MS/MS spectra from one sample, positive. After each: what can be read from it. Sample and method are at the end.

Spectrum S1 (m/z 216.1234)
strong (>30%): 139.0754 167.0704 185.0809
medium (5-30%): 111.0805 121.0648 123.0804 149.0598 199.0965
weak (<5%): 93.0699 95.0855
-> The ion is C10H18NO4+. Estimated probability 1.00. RT = 5.2 min.
Peak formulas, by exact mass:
- 93.0699 = C7H9+
- 111.0805 = C7H11O+
- 121.0648 = C8H9O+ (loss of C2H9NO3)
- 123.0804 = C8H11O+ (loss of C2H7NO3)
- 139.0754 = C8H11O2+ (loss of C2H7NO2)
- 149.0598 = C9H9O2+ (loss of CH9NO2)
- 167.0704 = C9H11O3+ (loss of CH7NO)
- 185.0809 = C9H13O4+ (loss of CH5N)
- 199.0965 = C10H15O4+ (loss of NH3)

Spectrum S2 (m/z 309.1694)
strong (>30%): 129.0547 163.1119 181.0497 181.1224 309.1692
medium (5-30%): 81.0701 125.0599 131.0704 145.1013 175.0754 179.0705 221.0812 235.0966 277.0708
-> Tentative composition C17H25O5+. Estimated probability 0.86. RT = 5.2 min.
Peak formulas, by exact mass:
- 81.0701 = C6H9+
- 125.0599 = C7H9O2+
- 129.0547 = C6H9O3+
- 131.0704 = C6H11O3+
- 163.1119 = C11H15O+
- 175.0754 = C11H11O2+
- 179.0705 = C10H11O3+
- 181.0497 = C9H9O4+
- 181.1224 = C11H17O2+
- 221.0812 = C12H13O4+ (loss of C5H12O)
- 235.0966 = C13H15O4+ (loss of C4H10O)
- 309.1692 = C17H25O5+ precursor

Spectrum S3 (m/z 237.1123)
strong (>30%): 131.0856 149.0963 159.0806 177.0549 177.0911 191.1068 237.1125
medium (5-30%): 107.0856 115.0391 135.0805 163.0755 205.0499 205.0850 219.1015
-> The ion is C13H17O4+. Estimated probability 1.00. RT = 5.2 min.
Peak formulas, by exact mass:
- 107.0856 = C8H11+
- 115.0391 = C5H7O3+
- 135.0805 = C9H11O+
- 149.0963 = C10H13O+ (loss of C3H4O3)
- 159.0806 = C11H11O+ (loss of C2H6O3)
- 163.0755 = C10H11O2+ (loss of C3H6O2)
- 177.0549 = C10H9O3+ (loss of C3H8O)
- 177.0911 = C11H13O2+ (loss of C2H4O2)
- 191.1068 = C12H15O2+ (loss of CH2O2)
- 219.1015 = C13H15O3+ (loss of H2O)
- 237.1125 = C13H17O4+ precursor

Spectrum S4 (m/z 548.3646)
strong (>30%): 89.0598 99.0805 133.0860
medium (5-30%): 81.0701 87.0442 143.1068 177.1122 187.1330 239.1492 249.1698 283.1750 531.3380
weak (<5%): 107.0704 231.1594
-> Likely formula C24H50O12 ([M+NH4]+, ion C24H54NO12+). Likely class: Organooxygen compounds. Estimated probability 0.99. RT = 5.2 min.
Peak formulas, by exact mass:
- 81.0701 = C6H9+
- 87.0442 = C4H7O2+
- 89.0598 = C4H9O2+
- 99.0805 = C6H11O+
- 107.0704 = C4H11O3+
- 133.0860 = C6H13O3+
- 143.1068 = C8H15O2+
- 177.1122 = C8H17O4+
- 187.1330 = C10H19O3+
- 239.1492 = C10H23O6+
- 249.1698 = C12H25O5+
- 283.1750 = C12H27O7+
- 531.3380 = C24H51O12+ (loss of NH3)

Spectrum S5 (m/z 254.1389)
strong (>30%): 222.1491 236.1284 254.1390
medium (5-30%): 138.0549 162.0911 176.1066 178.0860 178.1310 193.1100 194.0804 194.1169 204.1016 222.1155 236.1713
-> Likely formula C13H19NO4 ([M+H]+, ion C13H20NO4+). Estimated probability 0.85. RT = 5.3 min.
Peak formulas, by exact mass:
- 138.0549 = C7H8NO2+
- 162.0911 = C10H12NO+ (loss of C3H8O3)
- 176.1066 = C11H14NO+ (loss of C2H6O3)
- 178.0860 = C10H12NO2+ (loss of C3H8O2)
- 193.1100 = C11H15NO2+•
- 194.1169 = C11H16NO2+ (loss of C2H4O2)
- 204.1016 = C12H14NO2+ (loss of CH6O2)
- 236.1284 = C13H18NO3+ (loss of H2O)
- 254.1390 = C13H20NO4+ precursor

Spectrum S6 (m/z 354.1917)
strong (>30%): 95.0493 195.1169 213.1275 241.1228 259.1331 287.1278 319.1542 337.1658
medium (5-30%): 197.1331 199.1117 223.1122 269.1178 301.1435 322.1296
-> The ion is C18H28NO6+. Estimated probability 1.00. RT = 5.3 min.
Peak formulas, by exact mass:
- 95.0493 = C6H7O+
- 195.1169 = C15H15+
- 197.1331 = C15H17+
- 213.1275 = C15H17O+
- 223.1122 = C16H15O+
- 241.1228 = C16H17O2+
- 259.1331 = C16H19O3+ (loss of C2H9NO3)
- 269.1178 = C17H17O3+ (loss of CH11NO3)
- 287.1278 = C17H19O4+ (loss of CH9NO2)
- 301.1435 = C18H21O4+ (loss of 2 H2O + NH3)
- 319.1542 = C18H23O5+ (loss of H2O + NH3)
- 337.1658 = C18H25O6+ (loss of NH3)

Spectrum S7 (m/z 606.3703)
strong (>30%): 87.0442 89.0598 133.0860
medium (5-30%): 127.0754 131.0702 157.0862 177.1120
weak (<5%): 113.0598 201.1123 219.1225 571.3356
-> Likely formula C26H52O14 ([M+NH4]+, ion C26H56NO14+). Likely class: Carboxylic acids and derivatives. Estimated probability 0.99. RT = 5.3 min.
Peak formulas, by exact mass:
- 87.0442 = C4H7O2+
- 89.0598 = C4H9O2+
- 127.0754 = C7H11O2+
- 131.0702 = C6H11O3+
- 133.0860 = C6H13O3+
- 157.0862 = C8H13O3+
- 177.1120 = C8H17O4+
- 201.1123 = C10H17O4+
- 219.1225 = C10H19O5+
Chance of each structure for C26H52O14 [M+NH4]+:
- CC(=O)OCCOCCOCCOCCOCCOCCOCCOCCOCCOCCOCCOCCO (in silico), p=0.23
- not listed, p=0.77

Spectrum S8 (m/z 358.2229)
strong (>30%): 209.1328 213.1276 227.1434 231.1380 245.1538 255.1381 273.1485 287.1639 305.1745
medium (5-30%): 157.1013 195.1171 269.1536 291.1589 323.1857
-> Likely formula C18H28O6 ([M+NH4]+, ion C18H32NO6+). Estimated probability 0.96. RT = 5.3 min.
Peak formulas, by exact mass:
- 157.1013 = C12H13+
- 195.1171 = C15H15+
- 209.1328 = C16H17+
- 213.1276 = C15H17O+
- 227.1434 = C16H19O+
- 231.1380 = C15H19O2+
- 245.1538 = C16H21O2+
- 255.1381 = C17H19O2+
- 269.1536 = C18H21O2+ (loss of H11NO4)
- 273.1485 = C17H21O3+ (loss of CH11NO3)
- 287.1639 = C18H23O3+ (loss of H9NO3)
- 291.1589 = C17H23O4+ (loss of CH9NO2)
- 305.1745 = C18H25O4+ (loss of 2 H2O + NH3)
- 323.1857 = C18H27O5+ (loss of H2O + NH3)

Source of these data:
Source given for the study: environmental samples
Acquired on: Q Exactive
Setting: coral reef, Moorea
Material: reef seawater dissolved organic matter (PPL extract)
Extract: solid-phase extraction (PPL)
Data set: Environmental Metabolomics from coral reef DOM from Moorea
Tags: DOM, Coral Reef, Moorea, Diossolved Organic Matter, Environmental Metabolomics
